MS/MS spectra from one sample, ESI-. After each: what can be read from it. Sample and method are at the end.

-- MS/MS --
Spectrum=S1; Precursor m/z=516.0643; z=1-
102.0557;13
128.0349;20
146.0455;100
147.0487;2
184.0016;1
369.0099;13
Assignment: Level 4: C14H21F3NO14S-. RT = 361 s Energy setting: 35.
Assigned peaks: m/z 146.0455 C5H8NO4- | m/z 102.0557 C4H8NO2-

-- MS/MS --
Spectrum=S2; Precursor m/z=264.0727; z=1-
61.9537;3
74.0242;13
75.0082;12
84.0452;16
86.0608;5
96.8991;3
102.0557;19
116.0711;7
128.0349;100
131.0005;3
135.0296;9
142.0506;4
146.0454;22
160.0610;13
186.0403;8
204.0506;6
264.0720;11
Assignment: The ion is C9H14NO8-. Likely class: Carboxylic acids and derivatives. (p = 1.00). RT = 362 s Energy setting: 35.
Assigned peaks: m/z 264.0720 C9H14NO8- precursor | m/z 204.0506 C7H10NO6- (loss of C2H4O2) | m/z 186.0403 C7H8NO5- (loss of C2H6O3) | m/z 160.0610 C6H10NO4- (loss of C3H4O4) | m/z 146.0454 C5H8NO4- (loss of C4H6O4) | m/z 142.0506 C6H8NO3- (loss of C3H6O5) | m/z 135.0296 C4H7O5- (loss of C5H7NO3) | m/z 128.0349 C5H6NO3- (loss of C4H8O5) | m/z 116.0711 C5H10NO2- (loss of C4H4O6) | m/z 102.0557 C4H8NO2- (loss of C5H6O6) | m/z 86.0608 C4H8NO- (loss of C5H6O7) | m/z 84.0452 C4H6NO- (loss of C5H8O7) | m/z 75.0082 C2H3O3- (loss of C7H11NO5) | m/z 74.0242 C2H4NO2- (loss of C7H10O6)

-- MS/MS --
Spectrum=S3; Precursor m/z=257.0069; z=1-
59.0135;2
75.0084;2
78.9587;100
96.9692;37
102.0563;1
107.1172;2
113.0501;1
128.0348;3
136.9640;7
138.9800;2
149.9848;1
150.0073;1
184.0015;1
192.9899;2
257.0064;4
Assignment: The ion is C6H10O9P-. (p = 0.99). RT = 366 s Energy setting: 35.
Assigned peaks: m/z 257.0064 C6H10O9P- precursor | m/z 136.9640 C2H2O5P- (loss of C4H8O4) | m/z 96.9692 H2O4P- (loss of C6H8O5) | m/z 78.9587 O3P- (loss of C6H10O6)

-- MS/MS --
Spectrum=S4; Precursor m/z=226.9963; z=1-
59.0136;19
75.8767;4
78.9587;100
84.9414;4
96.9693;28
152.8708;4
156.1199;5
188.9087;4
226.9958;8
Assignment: Ion C5H8O8P-, likely [M-H]- of C5H9O8P; structure open. (p = 0.98). RT = 370 s Energy setting: 35.
Assigned peaks: m/z 226.9958 C5H8O8P- precursor | m/z 96.9693 H2O4P- (loss of C5H6O4) | m/z 78.9587 O3P- (loss of C5H8O5) | m/z 59.0136 C2H3O2- (loss of C3H5O6P)

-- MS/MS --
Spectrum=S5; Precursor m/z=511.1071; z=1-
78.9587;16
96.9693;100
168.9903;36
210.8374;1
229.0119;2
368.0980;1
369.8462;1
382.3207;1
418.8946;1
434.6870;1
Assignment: Ion C15H28O17P-, likely [M-H]- of C15H29O17P; structure open. (p = 0.75). RT = 372 s Energy setting: 35.
Assigned peaks: m/z 168.9903 C3H6O6P- | m/z 96.9693 H2O4P- | m/z 78.9587 O3P-

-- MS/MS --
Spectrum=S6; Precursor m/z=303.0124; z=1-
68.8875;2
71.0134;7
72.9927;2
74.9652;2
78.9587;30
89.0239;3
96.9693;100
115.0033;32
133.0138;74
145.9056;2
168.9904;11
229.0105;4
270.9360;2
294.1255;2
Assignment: The ion is C7H12O11P-. (p = 1.00). RT = 375 s Energy setting: 35.
Assigned peaks: m/z 168.9904 C3H6O6P- (loss of C4H6O5) | m/z 133.0138 C4H5O5- (loss of C3H7O6P) | m/z 115.0033 C4H3O4- (loss of C3H9O7P) | m/z 96.9693 H2O4P- | m/z 78.9587 O3P- | m/z 71.0134 C3H3O2-

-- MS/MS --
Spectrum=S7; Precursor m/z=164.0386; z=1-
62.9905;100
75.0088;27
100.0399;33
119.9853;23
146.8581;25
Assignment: Ion C5H10NO3S-, likely [M-H]- of C5H11NO3S; structure open. (p = 0.95). RT = 377 s Energy setting: 35.
Assigned peaks: m/z 100.0399 C4H6NO2- (loss of CH4OS) | m/z 75.0088 C2H3O3- (loss of C3H7NS) | m/z 62.9905 CH3OS- (loss of C4H7NO2)
Chance of each structure for C5H11NO3S [M-H]-: Methionine sulfoxide, C[S+]([O-])CCC(N)C(=O)O: 0.32 | hydroxy-methionine, NC(CCSCO)C(=O)O: 0.11 | something else: 0.57

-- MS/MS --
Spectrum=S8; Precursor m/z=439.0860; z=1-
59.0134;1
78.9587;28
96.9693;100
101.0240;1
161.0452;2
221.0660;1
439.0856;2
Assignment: Ion C12H24O15P-, likely [M-H]- of C12H25O15P; structure open. (p = 0.98). RT = 382 s Energy setting: 35.
Assigned peaks: m/z 439.0856 C12H24O15P- precursor | m/z 96.9693 H2O4P- | m/z 78.9587 O3P-
Chance of each structure for C12H25O15P [M-H]-: O=P(O)(O)OC(O)C(O)C(O)C(O)C(O)COC1OC(CO)C(O)C(O)C1O (in silico): 0.07 | O=P(O)(O)OCC(O)C(O)C(O)C(O)C(O)OCC1OC(O)C(O)C(O)C1O (in silico): 0.03 | something else: 0.90

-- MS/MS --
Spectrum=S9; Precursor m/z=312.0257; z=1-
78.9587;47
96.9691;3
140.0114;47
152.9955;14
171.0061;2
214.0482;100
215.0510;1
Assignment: Formula only (level 4): ion C5H16NO10P2-; adduct uncertain. RT = 383 s Energy setting: 35.
Assigned peaks: m/z 214.0482 C5H13NO6P- (loss of H3PO4) | m/z 152.9955 C3H6O5P- (loss of C2H10NO5P) | m/z 140.0114 C2H7NO4P- (loss of C3H9O6P) | m/z 78.9587 O3P-

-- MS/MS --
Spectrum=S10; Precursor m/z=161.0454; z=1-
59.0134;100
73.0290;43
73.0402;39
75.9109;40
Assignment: The ion is C6H9O5-. (p = 0.99). RT = 385 s Energy setting: 35.
Assigned peaks: m/z 73.0290 C3H5O2- (loss of C3H4O3) | m/z 59.0134 C2H3O2- (loss of C4H6O3)

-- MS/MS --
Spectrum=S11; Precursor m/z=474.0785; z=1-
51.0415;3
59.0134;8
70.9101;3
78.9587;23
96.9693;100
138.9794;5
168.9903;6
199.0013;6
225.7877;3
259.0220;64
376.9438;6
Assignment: Level 4: C11H26NO15P2-. RT = 386 s Energy setting: 35.
Assigned peaks: m/z 259.0220 C6H12O9P- | m/z 199.0013 C4H8O7P- | m/z 168.9903 C3H6O6P- | m/z 138.9794 C2H4O5P- | m/z 96.9693 H2O4P- | m/z 78.9587 O3P- | m/z 59.0134 C2H3O2-

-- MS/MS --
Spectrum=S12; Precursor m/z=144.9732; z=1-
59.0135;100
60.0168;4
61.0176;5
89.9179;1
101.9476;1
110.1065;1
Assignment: No confident match or formula. RT = 431 s Energy setting: 35.

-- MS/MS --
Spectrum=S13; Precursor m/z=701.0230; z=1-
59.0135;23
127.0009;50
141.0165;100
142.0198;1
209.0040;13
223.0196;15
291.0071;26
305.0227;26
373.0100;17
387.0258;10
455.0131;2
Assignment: No confident match or formula. RT = 442 s Energy setting: 35.

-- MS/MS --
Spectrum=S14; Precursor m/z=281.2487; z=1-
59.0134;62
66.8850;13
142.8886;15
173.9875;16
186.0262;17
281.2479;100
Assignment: The ion is C18H33O2-. (p = 0.93). RT = 508 s Energy setting: 35.
Assigned peaks: m/z 281.2479 C18H33O2- precursor | m/z 59.0134 C2H3O2-
Chance of each structure for C18H34O2 [M-H]-: 11E-Hexadecenyl acetate, CCCCC=CCCCCCCCCCCOC(C)=O: 0.05 | 7-Hexadecenyl acetate, CCCCCCCCC=CCCCCCCOC(C)=O: 0.05 | something else: 0.90

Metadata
Organism or sample type: Vibrio cholerae
Instrument: Thermo Fusion Orbitrap
Study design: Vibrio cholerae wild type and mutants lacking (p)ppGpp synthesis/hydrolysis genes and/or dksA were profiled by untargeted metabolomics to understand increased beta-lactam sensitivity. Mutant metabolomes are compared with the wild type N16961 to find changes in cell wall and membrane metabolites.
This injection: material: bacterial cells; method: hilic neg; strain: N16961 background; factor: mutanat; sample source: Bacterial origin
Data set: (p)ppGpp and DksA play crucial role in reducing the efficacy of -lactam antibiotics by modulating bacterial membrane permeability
